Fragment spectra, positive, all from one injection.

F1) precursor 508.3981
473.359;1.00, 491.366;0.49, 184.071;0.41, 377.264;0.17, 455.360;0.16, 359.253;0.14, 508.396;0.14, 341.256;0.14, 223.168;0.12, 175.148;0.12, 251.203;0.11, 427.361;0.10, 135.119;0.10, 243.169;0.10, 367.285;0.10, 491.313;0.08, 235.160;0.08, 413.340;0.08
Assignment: Not annotated. Retention 1.2 min.

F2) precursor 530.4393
281.246;1.00 "C18H33O2+", 317.269;0.75 "C18H37O4+", 299.256;0.70 "C18H35O3+", 513.416;0.40 "C30H57O6+ (loss of NH3)", 530.446;0.37 "C30H60NO6+ precursor", 263.236;0.28 "C18H31O+", 479.177;0.23, 88.111;0.22, 245.225;0.20 "C18H29+", 495.408;0.19 "C30H55O5+ (loss of H2O + NH3)", 161.132;0.15 "C12H17+", 520.337;0.14, 477.393;0.11 "C30H53O4+ (loss of 2 H2O + NH3)", 97.108;0.11, 513.269;0.11, 211.169;0.11 "C13H23O2+", 163.149;0.09, 119.088;0.09
Assignment: Ion formula C30H60NO6+; adduct and structure open. Retention 1.3 min.

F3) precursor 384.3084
227.128;1.00 "C12H19O4+ (loss of C10H23N)", 165.091;0.22 "C10H13O2+", 121.065;0.21 "C8H9O+", 367.287;0.15 "C22H39O4+ (loss of NH3)", 139.074;0.04, 57.074;0.04, 133.088;0.04, 89.059;0.04, 342.198;0.04, 85.103;0.03, 324.189;0.03
Assignment: Likely formula C22H38O4 ([M+NH4]+, ion C22H42NO4+). Retention 1.9 min.
Candidates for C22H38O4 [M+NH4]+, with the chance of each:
  2-[2-(2-decoxyethoxy)ethoxy]ethoxybenzene, CCCCCCCCCCOCCOCCOCCOc1ccccc1, p=11%
  none of these, p=89%

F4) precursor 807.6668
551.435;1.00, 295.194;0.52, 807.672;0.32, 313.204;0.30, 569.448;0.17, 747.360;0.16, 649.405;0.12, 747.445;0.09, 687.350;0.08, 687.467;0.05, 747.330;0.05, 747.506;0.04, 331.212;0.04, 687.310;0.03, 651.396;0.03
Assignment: Unassigned. Retention 2.3 min.

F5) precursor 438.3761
239.148;1.00 "C10H23O6+ (loss of C13H29N)", 421.346;0.70, 438.377;0.63 "C23H52NO6+ precursor", 133.085;0.29, 256.957;0.14, 89.061;0.11, 177.112;0.08, 149.027;0.04
Assignment: Likely formula C23H48O6 ([M+NH4]+, ion C23H52NO6+). Class: Organooxygen compounds. Retention 2.4 min.
Candidates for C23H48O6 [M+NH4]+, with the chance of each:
  2-[2-[2-[2-(2-tridecoxyethoxy)ethoxy]ethoxy]ethoxy]ethanol, CCCCCCCCCCCCCOCCOCCOCCOCCOCCO, p=19%
  CCCCCCCCCCCC(C)OCCOCCOCCOCCOCCO (in silico), p=8%
  CC(C)CC(C)CCCC(C)CCOCCOCCOCCOCCOCCO, p=3%
  none of these, p=70%

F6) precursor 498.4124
463.379;1.00 "C29H51O4+ (loss of H2O + NH3)", 445.368;0.58 "C29H49O3+ (loss of 2 H2O + NH3)", 403.357;0.17 "C27H47O2+ (loss of C2H9NO3)", 177.089;0.14, 417.373;0.11 "C28H49O2+ (loss of CH7NO3)", 498.417;0.10 "C29H56NO5+ precursor", 399.360;0.09 "C28H47O+ (loss of CH9NO4)", 427.346;0.08, 389.317;0.05, 403.378;0.04, 179.072;0.04, 167.071;0.03
Assignment: Likely formula C29H52O5 ([M+NH4]+, ion C29H56NO5+). Retention 3.4 min.

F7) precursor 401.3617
109.102;1.00 "C8H13+", 383.352;1.00 "C24H47O3+ (loss of H2O)", 365.340;0.54 "C24H45O2+ (loss of 2 H2O)", 289.068;0.34, 127.111;0.13 "C8H15O+", 67.057;0.13, 239.234;0.10, 341.091;0.07, 81.071;0.07 "C6H9+", 296.957;0.06, 301.140;0.06, 301.153;0.06, 314.965;0.04, 327.217;0.03, 177.122;0.03, 384.310;0.03
Assignment: Likely formula C24H48O4 ([M+H]+, ion C24H49O4+). Class: Fatty Acyls. Retention 3.7 min.

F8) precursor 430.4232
395.390;1.00 "C26H51O2+ (loss of H2O + NH3)", 377.375;0.43 "C26H49O+ (loss of 2 H2O + NH3)", 359.366;0.19 "C26H47+ (loss of H9NO3)", 325.315;0.15, 57.071;0.10 "C4H9+", 88.113;0.08, 395.411;0.07, 321.318;0.06, 307.297;0.06, 135.116;0.06 "C10H15+", 171.136;0.04, 241.216;0.04, 111.080;0.04, 95.089;0.03
Assignment: Likely formula C26H52O3 ([M+NH4]+, ion C26H56NO3+). Class: Fatty Acyls. Retention 3.7 min.
Candidates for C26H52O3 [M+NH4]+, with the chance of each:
  16-hydroxyhexacosanoic acid, CCCCCCCCCCC(O)CCCCCCCCCCCCCCC(=O)O, p=5%
  17-hydroxyhexacosanoic acid, CCCCCCCCCC(O)CCCCCCCCCCCCCCCC(=O)O, p=4%
  15-hydroxyhexacosanoic acid, CCCCCCCCCCCC(O)CCCCCCCCCCCCCC(=O)O, p=4%
  14-hydroxyhexacosanoic acid, CCCCCCCCCCCCC(O)CCCCCCCCCCCCC(=O)O, p=4%
  20-hydroxyhexacosanoic acid, CCCCCCC(O)CCCCCCCCCCCCCCCCCCC(=O)O, p=4%
  none of these, p=79%

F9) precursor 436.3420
436.340;1.00 "C26H46NO4+ precursor", 149.024;0.81 "C8H5O3+", 391.283;0.65 "C24H39O4+ (loss of C2H7N)", 261.146;0.18, 167.033;0.16 "C8H7O4+", 113.132;0.07 "C8H17+", 184.073;0.06, 279.160;0.05 "C16H23O4+ (loss of C10H23N)", 419.234;0.04, 133.067;0.04, 169.910;0.03, 256.975;0.03, 418.363;0.03, 271.969;0.03
Assignment: Likely formula C26H42O4 ([M+NH4]+, ion C26H46NO4+). Class: Benzene and substituted derivatives. Retention 3.9 min.

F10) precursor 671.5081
671.507;1.00 "C37H72N2O6P+ precursor", 184.072;0.56, 654.301;0.11, 635.365;0.07, 653.502;0.06 "C37H70N2O5P+ (loss of H2O)", 653.401;0.05, 654.449;0.04, 611.368;0.04, 59.062;0.04, 238.166;0.03, 654.352;0.03, 611.434;0.02, 348.200;0.02
Assignment: [M+H]+ of SM 32:3;O2, C37H71N2O6P (rule-based lipid annotation). Retention 4.0 min.

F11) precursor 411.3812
411.384;1.00 "C26H51O3+ precursor", 109.101;0.58 "C8H13+", 127.112;0.35 "C8H15O+", 149.024;0.28, 393.371;0.27 "C26H49O2+ (loss of H2O)", 394.293;0.23, 67.055;0.10 "C5H7+", 394.224;0.09, 150.025;0.09, 152.026;0.06, 167.034;0.05, 267.276;0.04, 57.076;0.03, 72.092;0.03, 280.153;0.02, 121.026;0.02, 394.244;0.02
Assignment: Ion formula C26H51O3+; adduct and structure open. Class: Fatty Acyls. Retention 4.6 min.

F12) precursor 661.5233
661.525;1.00 "C36H74N2O6P+ precursor", 184.073;0.62 "C5H15NO4P+", 125.002;0.02
Assignment: Likely formula C36H73N2O6P ([M+H]+, ion C36H74N2O6P+). Class: Sphingolipids. Retention 4.7 min.

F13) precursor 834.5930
834.582;1.00, 816.579;0.74 "C44H82NO12+ (loss of H2O)", 492.475;0.71 "C32H62NO2+", 817.505;0.20, 705.388;0.17, 219.172;0.16, 510.478;0.13, 236.235;0.13, 474.466;0.10 "C32H60NO+", 649.322;0.10, 220.176;0.08, 264.269;0.08 "C18H34N+", 817.538;0.07, 776.583;0.07 "C42H82NO11+ (loss of C2H2O2)", 195.101;0.06 "C11H15O3+", 649.515;0.06, 701.545;0.05, 776.500;0.05
Assignment: Likely formula C44H83NO13 ([M+H]+, ion C44H84NO13+). Class: Sphingolipids. Retention 5.3 min.

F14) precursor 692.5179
184.072;1.00 "C9H12O4+•", 185.075;0.24, 186.076;0.20, 124.999;0.07 "C2H6O4P+", 86.097;0.04, 674.552;0.03
Assignment: phosphatidylcholine; PC 29:0; C37H74NO8P; [M+H]+. Retention 5.5 min.

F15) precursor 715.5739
715.576;1.00 "C40H80N2O6P+ precursor", 184.073;0.34 "C5H15NO4P+", 637.441;0.02, 532.492;0.02, 698.477;0.02, 430.379;0.01
Assignment: Level 3: SM 35:2;O2 | C40H79N2O6P | [M+H]+. Retention 5.5 min.

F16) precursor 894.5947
894.594;1.00 "C53H85NO8P+ precursor", 184.073;0.10 "C5H15NO4P+", 615.517;0.04, 613.516;0.04 "C40H69O4+", 617.524;0.03, 613.499;0.02, 617.550;0.02 "C40H73O4+", 877.548;0.02, 504.449;0.02, 752.514;0.01, 444.391;0.01, 616.526;0.01, 614.514;0.01 "C39H68NO4+", 877.513;0.01, 111.094;0.01, 711.535;0.01, 445.363;0.01, 891.694;0.01
Assignment: Level 4: C53H85NO8P+. Retention 5.6 min.

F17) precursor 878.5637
601.514;1.00, 536.504;0.33 "C34H66NO3+", 860.604;0.30, 861.569;0.19 "C45H84NO12P+•", 219.174;0.18 "C15H23O+", 518.491;0.17 "C34H64NO2+", 818.497;0.12 "C42H75O13P+•", 526.332;0.08 "C28H49NO6P+", 861.528;0.07, 759.430;0.06, 264.266;0.05, 818.467;0.04, 698.552;0.04, 552.338;0.04, 313.275;0.04, 695.468;0.04, 695.523;0.04, 203.146;0.04
Assignment: Ion formula C45H85NO13P+; adduct and structure open. Class: Glycerophospholipids. Retention 5.7 min.

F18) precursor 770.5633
770.565;1.00 "C43H81NO8P+ precursor", 184.073;0.37 "C5H15NO4P+", 758.561;0.34, 759.570;0.12, 758.600;0.06, 760.569;0.04, 597.478;0.02, 185.076;0.02, 758.517;0.02, 762.576;0.02, 721.428;0.01, 598.493;0.01, 186.081;0.01, 187.082;0.01
Assignment: Formula only (level 4): ion C43H81NO8P+; adduct uncertain. Retention 6.2 min.

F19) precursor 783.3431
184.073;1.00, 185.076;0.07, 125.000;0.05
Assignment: Unassigned. Retention 6.2 min.

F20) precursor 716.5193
575.500;1.00 "C37H67O4+ (loss of C2H8NO4P)", 184.073;0.12 "C5H15NO4P+"
Assignment: Ion formula C39H75NO8P+; adduct and structure open. Class: Glycerophospholipids. Retention 6.4 min.

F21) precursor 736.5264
184.073;1.00 "C5H15NO4P+", 185.076;0.26, 186.077;0.12
Assignment: Level 3: PC O-34:6 | C42H74NO7P | [M+H]+. Retention 6.6 min.

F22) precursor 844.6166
844.612;1.00 "C50H87NO7P+ precursor", 184.072;0.24 "C5H15NO4P+", 835.601;0.11, 836.603;0.10, 834.592;0.08, 786.594;0.04 "C48H83O6P+•", 837.612;0.03, 786.626;0.01, 835.656;0.01, 837.645;0.01
Assignment: Level 3: PC O-42:8 | C50H86NO7P | [M+H]+. Sum composition; the individual chains are not resolved. Retention 6.7 min.

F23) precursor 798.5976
798.596;1.00 "C45H85NO8P+ precursor", 184.073;0.25 "C5H15NO4P+", 786.596;0.10, 787.602;0.01, 768.592;0.01 "C44H83NO7P+ (loss of CH2O)", 796.022;0.01
Assignment: Ion formula C45H85NO8P+; adduct and structure open. Retention 6.8 min.

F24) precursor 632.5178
597.485;1.00 "C39H65O4+ (loss of H2O + NH3)", 615.494;0.92 "C39H67O5+ (loss of NH3)", 337.277;0.74 "C24H35N+•", 632.520;0.72 "C39H70NO5+ precursor", 335.260;0.59 "C21H35O3+", 597.519;0.14, 261.217;0.12, 133.101;0.08 "C10H13+", 523.446;0.05, 259.213;0.04, 173.139;0.03
Assignment: Ion formula C39H70NO5+; adduct and structure open. Class: Glycerolipids. Retention 7.0 min.

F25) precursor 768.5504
627.532;1.00 "C41H71O4+ (loss of C2H8NO4P)", 768.550;0.67 "C43H79NO8P+ precursor", 341.304;0.11 "C21H41O3+"
Assignment: Ion formula C43H79NO8P+; adduct and structure open. Retention 7.0 min.

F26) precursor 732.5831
732.579;1.00, 184.072;0.24 "C5H15NO4P+", 591.531;0.19, 589.695;0.01, 672.492;0.01, 478.341;0.01
Assignment: [M+H]+ of PC O-33:1, C41H82NO7P (rule-based lipid annotation). Retention 7.1 min.

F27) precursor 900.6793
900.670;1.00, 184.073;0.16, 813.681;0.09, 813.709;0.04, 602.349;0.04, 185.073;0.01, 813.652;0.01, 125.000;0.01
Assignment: Not annotated. Retention 7.7 min.

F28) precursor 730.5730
730.569;1.00 "C41H81NO7P+ precursor", 339.288;0.54 "C21H39O3+", 392.289;0.24 "C24H40O4+•", 589.552;0.16 "C39H73O3+ (loss of C2H8NO4P)", 462.294;0.04, 294.314;0.03 "C20H40N+", 307.297;0.02, 712.558;0.02, 265.250;0.02
Assignment: Ion formula C41H81NO7P+; adduct and structure open. Class: Glycerophospholipids. Retention 7.8 min.

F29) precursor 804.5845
804.593;1.00 "C47H83NO7P+ precursor", 385.274;0.19, 184.073;0.16 "C5H15NO4P+", 420.322;0.09 "C22H47NO4P+", 794.675;0.06, 413.261;0.06, 621.488;0.05, 663.579;0.05, 793.647;0.04, 414.277;0.04, 745.467;0.03, 788.661;0.02, 734.606;0.02, 787.661;0.02, 761.530;0.02, 745.488;0.02, 661.107;0.02, 508.290;0.01
Assignment: Ion formula C47H83NO7P+; adduct and structure open. Class: Glycerophospholipids. Retention 7.8 min.

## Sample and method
Organism: Homo sapiens
Study design: Plasma lipidomics of patients with metabolic syndrome across several clinic visits, compared with control subjects. Pooled plasma, experiment pools and lipid standards serve as quality controls.
This injection: material: plasma; clinical group: control
Study: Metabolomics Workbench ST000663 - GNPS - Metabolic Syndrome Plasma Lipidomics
